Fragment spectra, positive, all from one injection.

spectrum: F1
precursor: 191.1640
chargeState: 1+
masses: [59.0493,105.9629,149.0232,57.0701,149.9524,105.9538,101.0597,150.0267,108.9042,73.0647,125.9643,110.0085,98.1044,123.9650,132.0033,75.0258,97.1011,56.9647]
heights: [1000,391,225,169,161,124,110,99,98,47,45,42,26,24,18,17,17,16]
assignment: ["C3H7O+",null,null,"C4H9+",null,null,"C5H9O2+ (loss of C5H14O)",null,null,"C4H9O+",null,null,null,null,null,null,null,null]
C10H23O3+; most likely C10H22O3 as [M+H]+. No structure assigned. Class: Organooxygen compounds. (p = 0.93). Elutes at 568 s.
Candidates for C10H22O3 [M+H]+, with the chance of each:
1-(1-butoxypropan-2-yloxy)propan-2-ol, CCCCOCC(C)OCC(C)O (0.20)
2-(2-butoxypropoxy)propan-1-ol, CCCCOC(C)COC(C)CO (0.04)
not listed (0.76)

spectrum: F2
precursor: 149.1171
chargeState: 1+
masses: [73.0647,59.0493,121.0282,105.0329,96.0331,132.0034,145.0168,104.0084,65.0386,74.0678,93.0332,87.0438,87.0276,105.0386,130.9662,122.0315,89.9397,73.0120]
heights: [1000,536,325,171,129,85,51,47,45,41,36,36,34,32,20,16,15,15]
assignment: ["C4H9O+ (loss of C3H8O2)","C3H7O+ (loss of C4H10O2)",null,null,null,null,null,null,"C5H5+ (loss of C2H12O3)",null,null,null,null,null,null,null,null,null]
C7H17O3+; most likely C7H16O3 as [M+H]+. No structure assigned. Class: Organooxygen compounds. (p = 0.94). Elutes at 567 s.
Candidates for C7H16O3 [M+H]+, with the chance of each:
1-(1-methoxypropan-2-yloxy)propan-2-ol, COCC(C)OCC(C)O (0.08)
2-(2-methoxypropoxy)propan-1-ol, COC(C)COC(C)CO (0.03)
1-(2-methoxypropoxy)propan-2-ol, COC(C)COCC(C)O (0.03)
not listed (0.86)

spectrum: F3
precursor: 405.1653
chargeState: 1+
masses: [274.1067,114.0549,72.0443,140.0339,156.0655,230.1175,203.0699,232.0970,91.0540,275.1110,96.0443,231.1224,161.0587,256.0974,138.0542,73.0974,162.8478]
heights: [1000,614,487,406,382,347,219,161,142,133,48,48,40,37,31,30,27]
assignment: ["C15H16NO4+","C5H8NO2+","C3H6NO+","C6H6NO3+","C7H10NO3+","C14H16NO2+","C12H11O3+","C13H14NO3+","C7H7+",null,"C5H6NO+",null,"C10H9O2+",null,null,null,null]
Level 4: C20H24N2O7 | [M+H]+. Elutes at 568 s.

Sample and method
Listed for the study as a whole: Aspergillaceae sp., Meruliaceae sp.
Instrument: Q Exactive Plus
Study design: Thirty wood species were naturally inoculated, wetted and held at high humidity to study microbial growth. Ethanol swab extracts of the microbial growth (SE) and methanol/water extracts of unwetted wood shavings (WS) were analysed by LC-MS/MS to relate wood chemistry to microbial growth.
Extract: ethanol swab extract
Method: reverse phase LC-MS/MS, Q Exactive Plus
Material: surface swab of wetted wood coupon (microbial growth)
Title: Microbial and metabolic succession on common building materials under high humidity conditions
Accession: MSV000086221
